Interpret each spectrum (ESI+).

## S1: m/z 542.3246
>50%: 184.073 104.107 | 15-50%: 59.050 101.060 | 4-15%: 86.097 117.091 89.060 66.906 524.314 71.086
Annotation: Fragments are those of a lysophosphatidylcholine. Mass fits LPC 20:5, C28H48NO7P, as [M+H]+. Observed at 17.7 min.
Assigned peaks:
- 524.314 C28H47NO6P+ loss of H2O
- 184.073 C5H15NO4P+
- 117.091 C6H13O2+
- 104.107 C5H14NO+
- 101.060 C5H9O2+
- 86.097 C5H12N+
- 71.086 C5H11+
- 59.050 C3H7O+

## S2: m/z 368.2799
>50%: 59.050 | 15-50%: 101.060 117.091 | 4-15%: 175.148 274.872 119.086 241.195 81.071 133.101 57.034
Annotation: Likely formula C21H34O4 ([M+NH4]+, ion C21H38NO4+). Observed at 17.7 min.
Assigned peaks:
- 241.195 C18H25+
- 175.148 C13H19+
- 133.101 C10H13+
- 119.086 C9H11+
- 117.091 C6H13O2+
- 101.060 C5H9O2+
- 81.071 C6H9+
- 59.050 C3H7O+
- 57.034 C3H5O+

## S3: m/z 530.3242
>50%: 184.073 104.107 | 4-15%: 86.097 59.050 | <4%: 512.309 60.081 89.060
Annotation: Lipid: LPC 19:4 (C27H48NO7P, [M+H]+). The chain is known only by its carbons and double bonds. Observed at 17.9 min.
Assigned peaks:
- 184.073 C5H15NO4P+
- 104.107 C5H14NO+
- 86.097 C5H12N+
- 59.050 C3H7O+

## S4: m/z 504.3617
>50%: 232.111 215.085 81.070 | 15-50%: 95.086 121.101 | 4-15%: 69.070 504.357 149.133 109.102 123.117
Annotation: The ion is C29H50N3O2S+. This ion alone may not settle the call. Observed at 18.0 min.
Assigned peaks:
- 232.111 C9H18N3O2S+
- 215.085 C9H15N2O2S+
- 149.133 C11H17+
- 123.117 C9H15+
- 121.101 C9H13+
- 109.102 C8H13+
- 95.086 C7H11+
- 81.070 C6H9+
- 69.070 C5H9+

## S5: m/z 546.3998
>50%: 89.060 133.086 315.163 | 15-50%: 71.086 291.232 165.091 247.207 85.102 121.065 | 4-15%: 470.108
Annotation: Likely formula C29H52O8 ([M+NH4]+, ion C29H56NO8+). Likely class: Phenol ethers. Observed at 18.9 min.
Assigned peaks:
- 291.232 C19H31O2+
- 247.207 C17H27O+
- 165.091 C10H13O2+
- 121.065 C8H9O+
- 85.102 C6H13+
- 71.086 C5H11+
Candidates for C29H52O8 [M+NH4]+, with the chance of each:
- CCCCCCCCCc1ccc(OCCOCCOCCOCCOCCOCCOCCO)cc1 (0.49)
- CCCCCCC(C)(C)c1ccc(OCCOCCOCCOCCOCCOCCOCCO)cc1 (0.06)
- CCC(C)CCC(CC)c1ccc(OCCOCCOCCOCCOCCOCCOCCO)cc1 (0.05)
- CC(C)CCCCCCc1ccc(OCCOCCOCCOCCOCCOCCOCCO)cc1 (0.03)
- other (0.37)

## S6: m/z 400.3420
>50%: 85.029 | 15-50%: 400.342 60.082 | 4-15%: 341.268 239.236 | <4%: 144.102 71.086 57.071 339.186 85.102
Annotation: The ion is C23H46NO4+. Likely class: Fatty Acyls. Observed at 19.1 min.
Assigned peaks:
- 400.342 C23H46NO4+ precursor
- 85.029 C4H5O2+
- 60.082 C3H10N+

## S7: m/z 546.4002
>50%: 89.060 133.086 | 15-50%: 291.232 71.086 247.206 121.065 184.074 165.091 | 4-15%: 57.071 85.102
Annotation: Likely formula C29H52O8 ([M+NH4]+, ion C29H56NO8+). Likely class: Phenol ethers. Observed at 19.7 min.
Assigned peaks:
- 291.232 C19H31O2+
- 247.206 C17H27O+
- 184.074 C9H12O4+•
- 165.091 C10H13O2+
- 121.065 C8H9O+
- 85.102 C6H13+
- 71.086 C5H11+
- 57.071 C4H9+
Candidates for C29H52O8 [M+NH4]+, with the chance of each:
- CCCCCCCCCc1ccc(OCCOCCOCCOCCOCCOCCOCCO)cc1 (0.49)
- CCCCCCC(C)(C)c1ccc(OCCOCCOCCOCCOCCOCCOCCO)cc1 (0.06)
- CCC(C)CCC(CC)c1ccc(OCCOCCOCCOCCOCCOCCOCCO)cc1 (0.05)
- CC(C)CCCCCCc1ccc(OCCOCCOCCOCCOCCOCCOCCO)cc1 (0.03)
- other (0.37)

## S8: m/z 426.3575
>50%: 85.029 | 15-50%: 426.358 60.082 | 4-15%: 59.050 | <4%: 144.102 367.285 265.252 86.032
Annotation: The ion is C25H48NO4+. Likely class: Fatty Acyls. Observed at 20.2 min.
Assigned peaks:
- 426.358 C25H48NO4+ precursor
- 85.029 C4H5O2+
- 60.082 C3H10N+
- 59.050 C3H7O+

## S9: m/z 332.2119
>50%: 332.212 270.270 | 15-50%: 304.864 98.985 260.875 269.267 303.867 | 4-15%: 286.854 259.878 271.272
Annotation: Unassigned. Observed at 20.3 min.

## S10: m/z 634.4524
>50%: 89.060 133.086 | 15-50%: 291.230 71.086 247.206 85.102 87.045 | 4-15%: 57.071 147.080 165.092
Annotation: The ion is C33H64NO10+. Observed at 20.4 min.
Assigned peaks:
- 247.206 C17H27O+
- 165.092 C10H13O2+
- 147.080 C10H11O+
- 133.086 C6H13O3+
- 89.060 C4H9O2+
- 87.045 C4H7O2+
- 85.102 C6H13+
- 71.086 C5H11+
- 57.071 C4H9+

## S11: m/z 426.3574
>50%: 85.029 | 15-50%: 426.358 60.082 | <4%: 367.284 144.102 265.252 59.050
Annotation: The ion is C25H48NO4+. Likely class: Fatty Acyls. Observed at 20.6 min.
Assigned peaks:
- 426.358 C25H48NO4+ precursor
- 85.029 C4H5O2+
- 60.082 C3H10N+

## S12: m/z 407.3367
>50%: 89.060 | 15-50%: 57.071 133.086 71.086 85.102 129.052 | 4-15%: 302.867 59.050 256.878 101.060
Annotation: Likely formula C22H46O6 ([M+H]+, ion C22H47O6+). Likely class: Organooxygen compounds. Observed at 21.4 min.
Assigned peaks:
- 101.060 C5H9O2+
- 85.102 C6H13+
- 71.086 C5H11+
- 59.050 C3H7O+
- 57.071 C4H9+
Candidates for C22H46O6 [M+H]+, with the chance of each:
- Laureth-5, CCCCCCCCCCCCOCCOCCOCCOCCOCCO (0.30)
- CCCCCCCCC(C)CCOCCOCCOCCOCCOCCO (0.04)
- other (0.66)

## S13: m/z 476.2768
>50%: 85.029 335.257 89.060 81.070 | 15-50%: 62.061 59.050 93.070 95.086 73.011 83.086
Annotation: The ion is C23H43NO7P+. Likely class: Glycerophospholipids. Observed at 21.6 min.
Assigned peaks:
- 95.086 C7H11+
- 93.070 C7H9+
- 89.060 C4H9O2+
- 85.029 C4H5O2+
- 83.086 C6H11+
- 81.070 C6H9+
- 62.061 C2H8NO+
- 59.050 C3H7O+

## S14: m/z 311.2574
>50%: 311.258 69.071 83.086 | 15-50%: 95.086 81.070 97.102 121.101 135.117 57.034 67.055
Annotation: The ion is C19H35O3+. Likely class: Glycerolipids. May be an in-source fragment. Observed at 21.7 min.
Assigned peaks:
- 311.258 C19H35O3+ precursor
- 135.117 C10H15+
- 121.101 C9H13+
- 97.102 C7H13+
- 95.086 C7H11+
- 83.086 C6H11+
- 81.070 C6H9+
- 69.071 C5H9+
- 67.055 C5H7+
- 57.034 C3H5O+

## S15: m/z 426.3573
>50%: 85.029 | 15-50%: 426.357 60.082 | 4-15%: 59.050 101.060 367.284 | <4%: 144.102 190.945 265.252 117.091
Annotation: Lipid CAR 18:1 (C25H47NO4, [M+H]+), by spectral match. The chain is known only by its carbons and double bonds. (acylcarnitine). Observed at 21.7 min.
Assigned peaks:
- 426.357 C25H48NO4+ precursor
- 144.102 C7H14NO2+
- 85.029 C4H5O2+
- 60.082 C3H10N+

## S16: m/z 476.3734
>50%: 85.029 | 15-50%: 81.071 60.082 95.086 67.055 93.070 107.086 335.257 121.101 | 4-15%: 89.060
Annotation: The ion is C29H50NO4+. Likely class: Fatty Acyls. Observed at 21.8 min.
Assigned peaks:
- 121.101 C9H13+
- 107.086 C8H11+
- 95.086 C7H11+
- 93.070 C7H9+
- 85.029 C4H5O2+
- 81.071 C6H9+
- 67.055 C5H7+
- 60.082 C3H10N+

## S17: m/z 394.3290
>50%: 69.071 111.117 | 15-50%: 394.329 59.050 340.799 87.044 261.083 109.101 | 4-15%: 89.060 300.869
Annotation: Likely formula C22H45NO3 ([M+Na]+, ion C22H45NNaO3+). This ion alone may not settle the call. Observed at 22.0 min.
Assigned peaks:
- 394.329 C22H45NNaO3+ precursor
- 111.117 C8H15+
- 109.101 C8H13+
- 87.044 C4H7O2+
- 69.071 C5H9+
- 59.050 C3H7O+

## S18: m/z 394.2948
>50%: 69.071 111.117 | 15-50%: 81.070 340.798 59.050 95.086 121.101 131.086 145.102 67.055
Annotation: Likely formula C23H36O4 ([M+NH4]+, ion C23H40NO4+). Observed at 22.1 min.
Assigned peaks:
- 145.102 C11H13+
- 131.086 C10H11+
- 121.101 C9H13+
- 111.117 C8H15+
- 95.086 C7H11+
- 81.070 C6H9+
- 69.071 C5H9+
- 67.055 C5H7+
- 59.050 C3H7O+

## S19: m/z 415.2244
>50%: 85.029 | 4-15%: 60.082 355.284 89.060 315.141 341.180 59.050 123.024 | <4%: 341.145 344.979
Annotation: Likely formula C23H36O4 ([M+K]+, ion C23H36KO4+). This ion alone may not settle the call. Observed at 22.1 min.
Assigned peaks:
- 85.029 C4H5O2+
- 59.050 C3H7O+

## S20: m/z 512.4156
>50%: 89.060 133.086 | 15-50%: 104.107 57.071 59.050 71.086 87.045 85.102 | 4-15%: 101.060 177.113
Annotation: The ion is C26H58NO8+. Likely class: Organooxygen compounds. Observed at 22.1 min.
Assigned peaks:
- 177.113 C8H17O4+
- 133.086 C6H13O3+
- 101.060 C5H9O2+
- 89.060 C4H9O2+
- 87.045 C4H7O2+
- 85.102 C6H13+
- 71.086 C5H11+
- 59.050 C3H7O+
- 57.071 C4H9+

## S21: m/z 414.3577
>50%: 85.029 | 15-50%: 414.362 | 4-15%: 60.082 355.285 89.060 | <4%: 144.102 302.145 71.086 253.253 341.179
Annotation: Fragments are those of a acylcarnitine. Mass fits CAR 17:0, C24H47NO4, as [M+H]+. Observed at 22.2 min.
Assigned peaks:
- 414.362 C24H48NO4+ precursor
- 355.285 C21H39O4+ loss of C3H9N
- 85.029 C4H5O2+
- 60.082 C3H10N+

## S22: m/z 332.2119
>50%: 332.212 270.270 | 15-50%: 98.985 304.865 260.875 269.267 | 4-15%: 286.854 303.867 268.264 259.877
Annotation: Not annotated. Observed at 22.8 min.

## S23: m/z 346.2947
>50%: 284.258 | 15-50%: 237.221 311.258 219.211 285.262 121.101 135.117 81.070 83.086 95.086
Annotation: The ion is C19H40NO4+. Likely class: Glycerolipids. Observed at 22.8 min.
Assigned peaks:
- 284.258 C17H34NO2+ loss of C2H6O2
- 237.221 C16H29O+
- 219.211 C16H27+
- 135.117 C10H15+
- 121.101 C9H13+
- 95.086 C7H11+
- 83.086 C6H11+
- 81.070 C6H9+

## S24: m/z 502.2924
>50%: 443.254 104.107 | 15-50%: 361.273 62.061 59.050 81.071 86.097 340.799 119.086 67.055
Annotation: lysophosphatidylethanolamine; LPE 20:4; C25H44NO7P; [M+H]+. Observed at 22.9 min.
Assigned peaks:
- 119.086 C9H11+
- 81.071 C6H9+
- 67.055 C5H7+
- 62.061 C2H8NO+
- 59.050 C3H7O+

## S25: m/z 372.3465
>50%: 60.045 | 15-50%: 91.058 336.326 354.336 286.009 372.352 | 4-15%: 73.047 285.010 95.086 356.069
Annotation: Likely formula C22H45NO3 ([M+H]+, ion C22H46NO3+). Observed at 22.9 min.
Assigned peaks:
- 372.352 C22H46NO3+ precursor
- 336.326 C22H42NO+ loss of 2 H2O
- 95.086 C7H11+
- 60.045 C2H6NO+

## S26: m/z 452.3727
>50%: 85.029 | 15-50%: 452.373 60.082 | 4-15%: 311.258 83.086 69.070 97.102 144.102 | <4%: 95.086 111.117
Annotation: The ion is C27H50NO4+. Likely class: Fatty Acyls. Observed at 22.9 min.
Assigned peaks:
- 452.373 C27H50NO4+ precursor
- 144.102 C7H14NO2+
- 97.102 C7H13+
- 85.029 C4H5O2+
- 83.086 C6H11+
- 69.070 C5H9+
- 60.082 C3H10N+

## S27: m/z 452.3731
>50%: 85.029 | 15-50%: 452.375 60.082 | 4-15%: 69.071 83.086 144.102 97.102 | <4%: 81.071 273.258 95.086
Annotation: The ion is C27H50NO4+. Likely class: Fatty Acyls. Observed at 23.5 min.
Assigned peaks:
- 452.375 C27H50NO4+ precursor
- 144.102 C7H14NO2+
- 97.102 C7H13+
- 85.029 C4H5O2+
- 83.086 C6H11+
- 69.071 C5H9+
- 60.082 C3H10N+

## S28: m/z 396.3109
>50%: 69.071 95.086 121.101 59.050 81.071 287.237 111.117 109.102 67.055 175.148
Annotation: The ion is C23H42NO4+. Observed at 23.9 min.
Assigned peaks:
- 287.237 C20H31O+
- 175.148 C13H19+
- 121.101 C9H13+
- 111.117 C8H15+
- 109.102 C8H13+
- 95.086 C7H11+
- 81.071 C6H9+
- 69.071 C5H9+
- 67.055 C5H7+
- 59.050 C3H7O+

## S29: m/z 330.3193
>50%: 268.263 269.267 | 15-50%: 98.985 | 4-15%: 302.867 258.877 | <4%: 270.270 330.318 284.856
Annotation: Not annotated. Observed at 23.9 min.

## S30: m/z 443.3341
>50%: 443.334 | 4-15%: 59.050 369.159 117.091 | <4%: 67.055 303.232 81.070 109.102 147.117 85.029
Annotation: Likely formula C23H48O6 ([M+Na]+, ion C23H48NaO6+). Likely class: Organooxygen compounds. This ion alone may not settle the call. Observed at 23.9 min.
Assigned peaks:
- 443.334 C23H48NaO6+ precursor
- 147.117 C11H15+
- 117.091 C6H13O2+
- 109.102 C8H13+
- 85.029 C4H5O2+
- 81.070 C6H9+
- 67.055 C5H7+
- 59.050 C3H7O+

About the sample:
Organism or sample type: Vulcanidas insolatus
MS platform: Q Exactive
Preparation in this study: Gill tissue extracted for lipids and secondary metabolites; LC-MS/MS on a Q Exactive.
Material: gill tissue
Project: Bathymodiolus comp
Keywords: metabolomics
MassIVE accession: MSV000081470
